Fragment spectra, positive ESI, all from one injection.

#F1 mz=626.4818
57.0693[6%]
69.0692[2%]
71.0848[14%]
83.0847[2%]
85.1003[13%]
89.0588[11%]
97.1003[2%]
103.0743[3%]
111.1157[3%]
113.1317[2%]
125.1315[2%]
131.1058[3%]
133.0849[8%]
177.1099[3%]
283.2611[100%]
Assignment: Likely formula C32H64O10 ([M+NH4]+, ion C32H68NO10+). Eluted at 648 s.
Ranked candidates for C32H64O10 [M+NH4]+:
- CCCCCCCCCCCCCCCC(=O)OCCOCCOCCOCCOCCOCCOCCOCCO (0.50)
- other (0.50)
Fragment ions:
- 57.0693 C4H9+
- 71.0848 C5H11+
- 85.1003 C6H13+
- 89.0588 C4H9O2+
- 283.2611 C18H35O2+

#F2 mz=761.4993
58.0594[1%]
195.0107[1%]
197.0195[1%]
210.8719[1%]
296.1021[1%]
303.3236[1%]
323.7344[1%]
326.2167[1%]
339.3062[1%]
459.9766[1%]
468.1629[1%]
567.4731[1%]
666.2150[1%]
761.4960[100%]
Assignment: Not annotated. Eluted at 572 s.

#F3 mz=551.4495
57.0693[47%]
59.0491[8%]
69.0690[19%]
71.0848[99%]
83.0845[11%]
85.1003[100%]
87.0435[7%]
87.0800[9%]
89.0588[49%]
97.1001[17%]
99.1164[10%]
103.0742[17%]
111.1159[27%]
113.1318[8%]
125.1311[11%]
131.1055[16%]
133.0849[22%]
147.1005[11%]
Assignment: Ion formula C30H63O8+; adduct and structure open. Class: Organooxygen compounds. Eluted at 640 s.
Fragment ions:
- 57.0693 C4H9+
- 59.0491 C3H7O+
- 69.0690 C5H9+
- 71.0848 C5H11+
- 83.0845 C6H11+
- 85.1003 C6H13+
- 87.0435 C4H7O2+
- 87.0800 C5H11O+
- 97.1001 C7H13+
- 99.1164 C7H15+
- 103.0742 C5H11O2+
- 111.1159 C8H15+
- 113.1318 C8H17+
- 125.1311 C9H17+
- 131.1055 C7H15O2+
- 147.1005 C7H15O3+

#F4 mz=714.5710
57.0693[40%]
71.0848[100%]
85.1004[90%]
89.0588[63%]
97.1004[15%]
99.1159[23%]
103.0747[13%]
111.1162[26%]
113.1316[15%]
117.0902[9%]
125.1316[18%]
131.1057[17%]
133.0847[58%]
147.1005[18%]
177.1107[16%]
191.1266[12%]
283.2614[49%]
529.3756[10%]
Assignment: Likely formula C37H76O11 ([M+NH4]+, ion C37H80NO11+). Class: Organooxygen compounds. Eluted at 644 s.
Fragment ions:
- 57.0693 C4H9+
- 71.0848 C5H11+
- 85.1004 C6H13+
- 97.1004 C7H13+
- 99.1159 C7H15+
- 103.0747 C5H11O2+
- 111.1162 C8H15+
- 113.1316 C8H17+
- 117.0902 C6H13O2+
- 125.1316 C9H17+
- 131.1057 C7H15O2+
- 147.1005 C7H15O3+
- 191.1266 C9H19O4+
- 283.2614 C18H35O2+

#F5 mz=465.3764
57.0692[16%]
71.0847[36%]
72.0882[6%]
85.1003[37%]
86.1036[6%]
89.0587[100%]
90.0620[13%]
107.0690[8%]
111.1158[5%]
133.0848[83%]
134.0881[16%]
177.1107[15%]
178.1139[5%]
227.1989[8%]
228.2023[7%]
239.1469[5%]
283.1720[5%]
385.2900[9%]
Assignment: Likely formula C25H52O7 ([M+H]+, ion C25H53O7+). Class: Organooxygen compounds. Eluted at 604 s.
Ranked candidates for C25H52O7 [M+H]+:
- CCCCCCCCCCCCCOCCOCCOCCOCCOCCOCCO (0.30)
- CC(C)CCCCCCCCCCOCCOCCOCCOCCOCCOCCO (0.12)
- other (0.58)
Fragment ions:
- 57.0692 C4H9+
- 71.0847 C5H11+
- 85.1003 C6H13+
- 107.0690 C4H11O3+
- 111.1158 C8H15+
- 227.1989 C14H27O2+
- 239.1469 C10H23O6+
- 283.1720 C12H27O7+ (loss of C13H26)

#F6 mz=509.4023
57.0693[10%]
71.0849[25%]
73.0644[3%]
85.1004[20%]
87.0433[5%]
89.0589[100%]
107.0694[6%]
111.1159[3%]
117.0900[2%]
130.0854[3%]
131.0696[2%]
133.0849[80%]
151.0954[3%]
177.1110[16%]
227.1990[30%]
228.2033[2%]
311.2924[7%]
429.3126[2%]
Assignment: Likely formula C27H56O8 ([M+H]+, ion C27H57O8+). Class: Organooxygen compounds. Eluted at 614 s.
Ranked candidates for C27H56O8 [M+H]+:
- CCCCCCCCCCCCCOCCOCCOCCOCCOCCOCCOCCO (0.30)
- CC(C)CCCCCCCCCCOCCOCCOCCOCCOCCOCCOCCO (0.10)
- other (0.60)
Fragment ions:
- 57.0693 C4H9+
- 71.0849 C5H11+
- 85.1004 C6H13+
- 87.0433 C4H7O2+
- 107.0694 C4H11O3+
- 227.1990 C14H27O2+

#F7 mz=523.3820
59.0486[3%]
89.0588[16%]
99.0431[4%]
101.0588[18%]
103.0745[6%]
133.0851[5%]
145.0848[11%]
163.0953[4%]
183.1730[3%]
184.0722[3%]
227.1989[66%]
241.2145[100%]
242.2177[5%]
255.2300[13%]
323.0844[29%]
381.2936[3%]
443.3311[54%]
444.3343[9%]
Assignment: Likely formula C27H54O9 ([M+H]+, ion C27H55O9+). Eluted at 598 s.
Ranked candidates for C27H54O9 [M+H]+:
- CCCCCCCCCCCC(=O)OCCOCCOCCOCCOCCOCCOCCOC (0.27)
- other (0.73)
Fragment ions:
- 89.0588 C4H9O2+
- 99.0431 C5H7O2+
- 101.0588 C5H9O2+
- 103.0745 C5H11O2+
- 145.0848 C7H13O3+
- 227.1989 C14H27O2+
- 241.2145 C15H29O2+
- 255.2300 C16H31O2+

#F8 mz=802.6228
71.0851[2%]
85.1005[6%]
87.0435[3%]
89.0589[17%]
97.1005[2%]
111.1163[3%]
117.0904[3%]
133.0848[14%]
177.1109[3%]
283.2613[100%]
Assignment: Likely formula C41H84O13 ([M+NH4]+, ion C41H88NO13+). Class: Organooxygen compounds. Eluted at 643 s.
Fragment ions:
- 85.1005 C6H13+
- 89.0589 C4H9O2+
- 283.2613 C18H35O2+

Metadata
Source given for the study: environmental samples
MS platform: LTQ Orbitrap Elite
Study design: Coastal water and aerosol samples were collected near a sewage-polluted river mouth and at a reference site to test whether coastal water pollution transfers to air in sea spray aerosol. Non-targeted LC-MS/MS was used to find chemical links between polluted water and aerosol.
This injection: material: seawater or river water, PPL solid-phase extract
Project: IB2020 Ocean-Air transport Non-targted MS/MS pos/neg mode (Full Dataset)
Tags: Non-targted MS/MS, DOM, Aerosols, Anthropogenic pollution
